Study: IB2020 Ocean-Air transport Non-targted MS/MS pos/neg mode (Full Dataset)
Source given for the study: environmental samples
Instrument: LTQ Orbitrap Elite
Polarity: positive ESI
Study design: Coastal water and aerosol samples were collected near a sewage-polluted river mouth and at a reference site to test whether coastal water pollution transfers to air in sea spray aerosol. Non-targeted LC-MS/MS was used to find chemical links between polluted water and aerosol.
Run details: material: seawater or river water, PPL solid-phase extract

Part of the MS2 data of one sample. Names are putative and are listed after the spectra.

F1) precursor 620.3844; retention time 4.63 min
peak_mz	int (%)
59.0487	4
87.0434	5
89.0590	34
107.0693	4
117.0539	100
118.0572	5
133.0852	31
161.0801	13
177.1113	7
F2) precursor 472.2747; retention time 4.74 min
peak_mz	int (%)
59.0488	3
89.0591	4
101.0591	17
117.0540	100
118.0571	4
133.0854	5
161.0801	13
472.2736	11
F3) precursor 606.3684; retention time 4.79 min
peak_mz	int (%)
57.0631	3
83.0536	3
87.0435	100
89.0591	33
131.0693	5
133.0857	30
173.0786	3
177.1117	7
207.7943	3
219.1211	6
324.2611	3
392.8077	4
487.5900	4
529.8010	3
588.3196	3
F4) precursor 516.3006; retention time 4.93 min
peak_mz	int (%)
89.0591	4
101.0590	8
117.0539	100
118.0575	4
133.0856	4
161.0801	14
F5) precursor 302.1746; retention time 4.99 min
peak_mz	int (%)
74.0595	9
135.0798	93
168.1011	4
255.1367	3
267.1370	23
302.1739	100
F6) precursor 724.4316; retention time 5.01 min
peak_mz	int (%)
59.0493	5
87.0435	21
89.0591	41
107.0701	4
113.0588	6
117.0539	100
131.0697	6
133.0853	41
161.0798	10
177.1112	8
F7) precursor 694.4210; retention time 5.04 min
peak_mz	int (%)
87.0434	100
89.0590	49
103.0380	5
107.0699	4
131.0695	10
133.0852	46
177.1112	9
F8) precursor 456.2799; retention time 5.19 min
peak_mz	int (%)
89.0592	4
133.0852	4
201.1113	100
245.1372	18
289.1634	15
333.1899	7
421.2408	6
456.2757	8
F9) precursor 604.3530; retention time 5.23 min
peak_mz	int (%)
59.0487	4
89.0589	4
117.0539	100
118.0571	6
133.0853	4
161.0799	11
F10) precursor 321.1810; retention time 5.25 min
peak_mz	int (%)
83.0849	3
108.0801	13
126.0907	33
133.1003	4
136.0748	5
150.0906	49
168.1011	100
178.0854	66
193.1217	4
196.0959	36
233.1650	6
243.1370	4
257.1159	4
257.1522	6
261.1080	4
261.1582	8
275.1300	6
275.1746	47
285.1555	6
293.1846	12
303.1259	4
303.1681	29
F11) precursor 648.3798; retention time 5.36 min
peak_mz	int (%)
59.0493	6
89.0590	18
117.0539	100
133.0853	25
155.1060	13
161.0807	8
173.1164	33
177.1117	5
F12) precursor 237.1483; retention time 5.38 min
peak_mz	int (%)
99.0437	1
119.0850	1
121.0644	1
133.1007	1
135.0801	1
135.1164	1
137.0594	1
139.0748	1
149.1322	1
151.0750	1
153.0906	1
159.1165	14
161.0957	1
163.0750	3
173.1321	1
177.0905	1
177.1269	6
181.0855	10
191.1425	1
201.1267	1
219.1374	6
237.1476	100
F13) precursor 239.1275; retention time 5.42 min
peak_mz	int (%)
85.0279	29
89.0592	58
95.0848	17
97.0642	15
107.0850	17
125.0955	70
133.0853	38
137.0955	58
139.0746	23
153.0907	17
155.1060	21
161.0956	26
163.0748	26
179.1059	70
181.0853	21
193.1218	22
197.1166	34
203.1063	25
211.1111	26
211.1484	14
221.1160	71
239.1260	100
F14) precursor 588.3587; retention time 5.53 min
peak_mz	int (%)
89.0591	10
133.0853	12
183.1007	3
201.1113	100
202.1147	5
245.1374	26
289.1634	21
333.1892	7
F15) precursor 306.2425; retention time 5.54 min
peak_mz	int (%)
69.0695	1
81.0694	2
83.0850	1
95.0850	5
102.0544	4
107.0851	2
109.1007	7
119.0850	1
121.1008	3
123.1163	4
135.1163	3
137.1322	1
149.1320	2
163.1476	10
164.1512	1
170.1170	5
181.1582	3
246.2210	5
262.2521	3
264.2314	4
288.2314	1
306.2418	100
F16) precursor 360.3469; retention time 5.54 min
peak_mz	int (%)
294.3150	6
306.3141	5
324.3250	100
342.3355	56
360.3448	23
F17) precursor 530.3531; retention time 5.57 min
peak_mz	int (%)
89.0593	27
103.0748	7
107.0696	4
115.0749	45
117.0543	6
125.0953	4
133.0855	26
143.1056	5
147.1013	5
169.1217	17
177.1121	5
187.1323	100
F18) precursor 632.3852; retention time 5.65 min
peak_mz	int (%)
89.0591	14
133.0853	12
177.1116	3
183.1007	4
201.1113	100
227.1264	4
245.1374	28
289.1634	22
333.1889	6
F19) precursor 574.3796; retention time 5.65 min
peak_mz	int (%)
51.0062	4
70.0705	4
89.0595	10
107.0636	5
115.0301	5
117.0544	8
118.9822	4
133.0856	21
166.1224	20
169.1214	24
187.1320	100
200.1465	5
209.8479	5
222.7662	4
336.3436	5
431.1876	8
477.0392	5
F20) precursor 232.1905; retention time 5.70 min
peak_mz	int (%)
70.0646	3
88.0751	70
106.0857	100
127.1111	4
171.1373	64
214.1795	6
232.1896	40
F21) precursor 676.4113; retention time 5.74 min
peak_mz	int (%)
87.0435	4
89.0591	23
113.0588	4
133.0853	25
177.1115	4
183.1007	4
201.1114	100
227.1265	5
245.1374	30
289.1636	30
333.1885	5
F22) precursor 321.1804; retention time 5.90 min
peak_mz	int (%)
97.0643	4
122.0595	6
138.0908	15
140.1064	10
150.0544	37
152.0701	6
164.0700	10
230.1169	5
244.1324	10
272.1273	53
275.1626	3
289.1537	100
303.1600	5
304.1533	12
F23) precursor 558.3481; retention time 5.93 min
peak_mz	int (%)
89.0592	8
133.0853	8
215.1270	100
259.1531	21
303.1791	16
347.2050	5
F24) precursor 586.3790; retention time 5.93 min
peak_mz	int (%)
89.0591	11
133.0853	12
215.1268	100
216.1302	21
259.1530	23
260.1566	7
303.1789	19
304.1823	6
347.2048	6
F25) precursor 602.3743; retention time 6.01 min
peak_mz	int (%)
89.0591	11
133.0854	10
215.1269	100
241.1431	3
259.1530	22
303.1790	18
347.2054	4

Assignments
F1 (620.3844): Likely formula C27H54O14 ([M+NH4]+, ion C27H58NO14+). Class: Carboxylic acids and derivatives. Estimated probability 0.99.
Peak assignments: 59.0487 C3H7O+ | 87.0434 C4H7O2+ | 89.0590 C4H9O2+ | 117.0539 C5H9O3+ | 161.0801 C7H13O4+ | 177.1113 C8H17O4+
Possible structures for C27H54O14 [M+NH4]+ (probability): 0.42 CCOCCOCCOCCOCCOCCOCCOCCOCCOCCOCCOCCOCC(=O)OC | 0.58 none of these
F2 (472.2747): Likely formula C20H38O11 ([M+NH4]+, ion C20H42NO11+). Estimated probability 0.91.
Peak assignments: 89.0591 C4H9O2+ | 101.0591 C5H9O2+ | 117.0540 C5H9O3+ | 161.0801 C7H13O4+ | 472.2736 precursor
Possible structures for C20H38O11 [M+NH4]+ (probability): 0.10 CCOC(=O)CCOCCOCCOCCOCCOCCOCCOCC(=O)OC | 0.05 COC(=O)COCCOCCOCCOCCOCCOCCOCCOCC(C)=O (in silico) | 0.03 COC(=O)CCCOCCOCCOCCOCCOCCOCCOCC(=O)OC (in silico) | 0.82 none of these
F3 (606.3684): Likely formula C26H52O14 ([M+NH4]+, ion C26H56NO14+). Class: Carboxylic acids and derivatives. Estimated probability 0.98.
Peak assignments: 87.0435 C4H7O2+ | 89.0591 C4H9O2+ | 131.0693 C6H11O3+ | 177.1117 C8H17O4+ | 219.1211 C10H19O5+
Possible structures for C26H52O14 [M+NH4]+ (probability): 0.23 CC(=O)OCCOCCOCCOCCOCCOCCOCCOCCOCCOCCOCCOCCO (in silico) | 0.77 none of these
F4 (516.3006): Likely formula C22H42O12 ([M+NH4]+, ion C22H46NO12+). Class: Carboxylic acids and derivatives.
Peak assignments: 89.0591 C4H9O2+ | 101.0590 C5H9O2+ | 117.0539 C5H9O3+ | 161.0801 C7H13O4+
Possible structures for C22H42O12 [M+NH4]+ (probability): 0.06 CCOC(=O)CCOCCOCCOCCOCCOCCOCCOCCOCC(=O)OC | 0.05 COC(=O)COCCOCCOCCOCCOCCOCCOCCOCCOCC(C)=O (in silico) | 0.03 COC(=O)CCCOCCOCCOCCOCCOCCOCCOCCOCC(=O)OC (in silico) | 0.86 none of these
F5 (302.1746): The ion is C18H24NO3+. Class: Benzene and substituted derivatives.
Peak assignments: 74.0595 C3H8NO+ | 135.0798 C9H11O+ | 168.1011 C9H14NO2+ | 267.1370 C18H19O2+ (H2O + NH3 lost) | 302.1739 precursor
F6 (724.4316): Likely formula C31H62O17 ([M+NH4]+, ion C31H66NO17+). Class: Carboxylic acids and derivatives. Estimated probability 0.96.
Peak assignments: 59.0493 C3H7O+ | 87.0435 C4H7O2+ | 89.0591 C4H9O2+ | 113.0588 C6H9O2+ | 117.0539 C5H9O3+ | 131.0697 C6H11O3+ | 161.0798 C7H13O4+ | 177.1112 C8H17O4+
Possible structures for C31H62O17 [M+NH4]+ (probability): 0.44 COC(=O)COCCOCCOCCOCCOCCOCCOCCOCCOCCOCCOCCOCCOCCOCCO | 0.09 O=C(O)CCOCCOCCOCCOCCOCCOCCOCCOCCOCCOCCOCCOCCOCCOCCO | 0.47 none of these
F7 (694.4210): Likely formula C30H60O16 ([M+NH4]+, ion C30H64NO16+). Class: Organooxygen compounds.
Peak assignments: 87.0434 C4H7O2+ | 89.0590 C4H9O2+ | 103.0380 C4H7O3+ | 131.0695 C6H11O3+ | 177.1112 C8H17O4+
Possible structures for C30H60O16 [M+NH4]+ (probability): 0.18 CC(=O)OCCOCCOCCOCCOCCOCCOCCOCCOCCOCCOCCOCCOCCOCCO (in silico) | 0.82 none of these
F8 (456.2799): Likely formula C20H38O10 ([M+NH4]+, ion C20H42NO10+).
Peak assignments: 201.1113 C10H17O4+ | 245.1372 C12H21O5+ | 421.2408 C20H37O9+ (H2O + NH3 lost) | 456.2757 precursor
Possible structures for C20H38O10 [M+NH4]+ (probability): 0.18 O=C(O)CCCCCCC(=O)OCCOCCOCCOCCOCCOCCO (in silico) | 0.82 none of these
F9 (604.3530): Likely formula C26H50O14 ([M+NH4]+, ion C26H54NO14+). Class: Carboxylic acids and derivatives.
Peak assignments: 59.0487 C3H7O+ | 117.0539 C5H9O3+ | 161.0799 C7H13O4+
Possible structures for C26H50O14 [M+NH4]+ (probability): 0.46 CCOC(=O)CCOCCOCCOCCOCCOCCOCCOCCOCCOCCOCC(=O)OC | 0.14 COC(=O)CCOCCOCCOCCOCCOCCOCCOCCOCCOCCOCCC(=O)OC | 0.40 none of these
F10 (321.1810): The ion is C17H25N2O4+. Estimated probability 0.97.
Peak assignments: 108.0801 C7H10N+ | 126.0907 C7H12NO+ | 136.0748 C8H10NO+ | 150.0906 C9H12NO+ | 168.1011 C9H14NO2+ | 178.0854 C10H12NO2+ | 193.1217 C12H17O2+ | 196.0959 C10H14NO3+ | 243.1370 C16H19O2+ (CH6N2O2 lost) | 261.1582 C15H21N2O2+ (C2H4O2 lost) | 275.1746 C16H23N2O2+ (CH2O2 lost) | 293.1846 C16H25N2O3+ (CO lost)
F11 (648.3798): Likely formula C28H54O15 ([M+NH4]+, ion C28H58NO15+).
Peak assignments: 59.0493 C3H7O+ | 89.0590 C4H9O2+ | 117.0539 C5H9O3+ | 155.1060 C9H15O2+ | 161.0807 C7H13O4+ | 173.1164 C9H17O3+ | 177.1117 C8H17O4+
Possible structures for C28H54O15 [M+NH4]+ (probability): 0.07 CCOC(=O)CCOCCOCCOCCOCCOCCOCCOCCOCCOCCOCCOCC(=O)OC | 0.05 COC(=O)COCCOCCOCCOCCOCCOCCOCCOCCOCCOCCOCCOCC1CO1 (in silico) | 0.88 none of these
F12 (237.1483): The ion is C14H21O3+.
Peak assignments: 99.0437 C5H7O2+ | 121.0644 C8H9O+ | 135.0801 C9H11O+ | 135.1164 C10H15+ | 137.0594 C8H9O2+ | 139.0748 C8H11O2+ (C6H10O lost) | 149.1322 C11H17+ (C3H4O3 lost) | 151.0750 C9H11O2+ (C5H10O lost) | 153.0906 C9H13O2+ (C5H8O lost) | 159.1165 C12H15+ (C2H6O3 lost) | 161.0957 C11H13O+ (C3H8O2 lost) | 163.0750 C10H11O2+ (C4H10O lost) | 173.1321 C13H17+ (CH2O2 + H2O lost) | 177.1269 C12H17O+ (C2H4O2 lost) | 181.0855 C10H13O3+ (C4H8 lost) | 191.1425 C13H19O+ (CH2O2 lost) | 201.1267 C14H17O+ (2 H2O lost) | 219.1374 C14H19O2+ (H2O lost) | 237.1476 precursor
F13 (239.1275): Likely formula C13H18O4 ([M+H]+, ion C13H19O4+).
Peak assignments: 85.0279 C4H5O2+ | 89.0592 C4H9O2+ | 95.0848 C7H11+ | 97.0642 C6H9O+ | 107.0850 C8H11+ | 125.0955 C8H13O+ | 137.0955 C9H13O+ | 139.0746 C8H11O2+ | 153.0907 C9H13O2+ (C4H6O2 lost) | 155.1060 C9H15O2+ (C4H4O2 lost) | 161.0956 C11H13O+ (C2H6O3 lost) | 163.0748 C10H11O2+ (C3H8O2 lost) | 179.1059 C11H15O2+ (C2H4O2 lost) | 181.0853 C10H13O3+ (C3H6O lost) | 193.1218 C12H17O2+ (CH2O2 lost) | 197.1166 C11H17O3+ (C2H2O lost) | 203.1063 C13H15O2+ (2 H2O lost) | 221.1160 C13H17O3+ (H2O lost) | 239.1260 precursor
Possible structures for C13H18O4 [M+H]+ (probability): 0.08 CC1=CC(=O)C2(O1)C(C)(C)CC(=O)CC2(C)O (in silico) | 0.04 CC12C=CC3(OO1)C(C)(C)CCC(=O)C3(C)O2 | 0.88 none of these
F14 (588.3587): Likely formula C26H50O13 ([M+NH4]+, ion C26H54NO13+). Class: Fatty Acyls.
Peak assignments: 89.0591 C4H9O2+ | 201.1113 C10H17O4+ | 245.1374 C12H21O5+ | 289.1634 C14H25O6+
Possible structures for C26H50O13 [M+NH4]+ (probability): 0.19 O=C(CCCCCCC(=O)OCCOCCOCCOCCOCCO)OCCOCCOCCOCCO (in silico) | 0.81 none of these
F15 (306.2425): The ion is C19H32NO2+. Estimated probability 0.99.
Peak assignments: 69.0695 C5H9+ | 81.0694 C6H9+ | 83.0850 C6H11+ | 95.0850 C7H11+ | 102.0544 C4H8NO2+ | 107.0851 C8H11+ | 109.1007 C8H13+ | 119.0850 C9H11+ | 121.1008 C9H13+ | 123.1163 C9H15+ | 135.1163 C10H15+ | 137.1322 C10H17+ | 149.1320 C11H17+ | 163.1476 C12H19+ | 170.1170 C9H16NO2+ | 181.1582 C12H21O+ | 246.2210 C17H28N+ (C2H4O2 lost) | 262.2521 C18H32N+ (CO2 lost) | 264.2314 C17H30NO+ (C2H2O lost) | 288.2314 C19H30NO+ (H2O lost) | 306.2418 precursor
F16 (360.3469): Likely formula C21H45NO3 ([M+H]+, ion C21H46NO3+).
Peak assignments: 294.3150 C20H40N+ (CH6O3 lost) | 306.3141 C21H40N+ (3 H2O lost) | 324.3250 C21H42NO+ (2 H2O lost) | 342.3355 C21H44NO2+ (H2O lost) | 360.3448 precursor
F17 (530.3531): Likely formula C24H48O11 ([M+NH4]+, ion C24H52NO11+). Class: Fatty Acyls. Estimated probability 0.95.
Peak assignments: 89.0593 C4H9O2+ | 103.0748 C5H11O2+ | 115.0749 C6H11O2+ | 117.0543 C5H9O3+ | 143.1056 C8H15O2+ | 147.1013 C7H15O3+ | 169.1217 C10H17O2+ | 177.1121 C8H17O4+ | 187.1323 C10H19O3+
Possible structures for C24H48O11 [M+NH4]+ (probability): 0.20 O=C(CCCCCCCO)OCCOCCOCCOCCOCCOCCOCCOCCO (in silico) | 0.80 none of these
F18 (632.3852): Likely formula C28H54O14 ([M+NH4]+, ion C28H58NO14+). Estimated probability 0.98.
Peak assignments: 89.0591 C4H9O2+ | 201.1113 C10H17O4+ | 245.1374 C12H21O5+ | 289.1634 C14H25O6+ | 333.1889 C16H29O7+
Possible structures for C28H54O14 [M+NH4]+ (probability): 0.13 O=C(CCCCCCC(=O)OCCOCCOCCOCCOCCO)OCCOCCOCCOCCOCCO (in silico) | 0.06 O=C(O)CCCCCCC(=O)OCCOCCOCCOCCOCCOCCOCCOCCOCCOCCO (in silico) | 0.81 none of these
F19 (574.3796): Likely formula C26H52O12 ([M+NH4]+, ion C26H56NO12+). Class: Fatty Acyls.
Peak assignments: 89.0595 C4H9O2+ | 117.0544 C5H9O3+ | 166.1224 C10H16NO+ | 169.1214 C10H17O2+ | 187.1320 C10H19O3+
Possible structures for C26H52O12 [M+NH4]+ (probability): 0.16 O=C(CCCCCCCO)OCCOCCOCCOCCOCCOCCOCCOCCOCCO (in silico) | 0.03 CCCCCC(O)CC(=O)OCCOCCOCCOCCOCCOCCOCCOCCOCCO (in silico) | 0.81 none of these
F20 (232.1905): Likely formula C12H25NO3 ([M+H]+, ion C12H26NO3+). Class: Fatty Acyls.
Peak assignments: 88.0751 C4H10NO+ | 106.0857 C4H12NO2+ | 171.1373 C10H19O2+ (C2H7NO lost) | 214.1795 C12H24NO2+ (H2O lost) | 232.1896 precursor
Possible structures for C12H25NO3 [M+H]+ (probability): 0.41 N,N-bis(2-hydroxyethyl)octanamide, CCCCCCCC(=O)N(CCO)CCO | 0.20 2-(2-hydroxyethylamino)ethyl octanoate, CCCCCCCC(=O)OCCNCCO | 0.39 none of these
F21 (676.4113): Likely formula C30H58O15 ([M+NH4]+, ion C30H62NO15+).
Peak assignments: 89.0591 C4H9O2+ | 201.1114 C10H17O4+ | 227.1265 C12H19O4+ | 245.1374 C12H21O5+ | 289.1636 C14H25O6+ | 333.1885 C16H29O7+
Possible structures for C30H58O15 [M+NH4]+ (probability): 0.07 O=C(O)CCCCCCC(=O)OCCOCCOCCOCCOCCOCCOCCOCCOCCOCCOCCO (in silico) | 0.04 O=C(CCCCCCC(=O)OCCOCCOCCOCCOCCOCCO)OCCOCCOCCOCCOCCO (in silico) | 0.89 none of these
F22 (321.1804): The ion is C17H25N2O4+.
Peak assignments: 97.0643 C6H9O+ | 122.0595 C7H8NO+ | 138.0908 C8H12NO+ | 140.1064 C8H14NO+ | 150.0544 C8H8NO2+ | 152.0701 C8H10NO2+ | 164.0700 C9H10NO2+ | 230.1169 C14H16NO2+ (C3H9NO2 lost) | 244.1324 C15H18NO2+ (C2H7NO2 lost) | 272.1273 C16H18NO3+ (CH7NO lost) | 289.1537 C16H21N2O3+ (CH4O lost) | 304.1533 C17H22NO4+ (NH3 lost)
F23 (558.3481): Likely formula C25H48O12 ([M+NH4]+, ion C25H52NO12+). Estimated probability 0.99.
Peak assignments: 89.0592 C4H9O2+ | 215.1270 C11H19O4+ | 259.1531 C13H23O5+ | 303.1791 C15H27O6+
Possible structures for C25H48O12 [M+NH4]+ (probability): 0.13 O=C(O)CCCCCCCC(=O)OCCOCCOCCOCCOCCOCCOCCOCCO (in silico) | 0.09 O=C(CCCCCCCC(=O)OCCOCCOCCOCCO)OCCOCCOCCOCCO (in silico) | 0.78 none of these
F24 (586.3790): Likely formula C27H52O12 ([M+NH4]+, ion C27H56NO12+).
Peak assignments: 89.0591 C4H9O2+ | 215.1268 C11H19O4+ | 259.1530 C13H23O5+ | 303.1789 C15H27O6+
F25 (602.3743): Likely formula C27H52O13 ([M+NH4]+, ion C27H56NO13+). Estimated probability 0.98.
Peak assignments: 89.0591 C4H9O2+ | 215.1269 C11H19O4+ | 259.1530 C13H23O5+ | 303.1790 C15H27O6+
Possible structures for C27H52O13 [M+NH4]+ (probability): 0.15 O=C(O)CCCCCCCC(=O)OCCOCCOCCOCCOCCOCCOCCOCCOCCO (in silico) | 0.07 O=C(CCCCCCCC(=O)OCCOCCOCCOCCOCCO)OCCOCCOCCOCCO (in silico) | 0.78 none of these
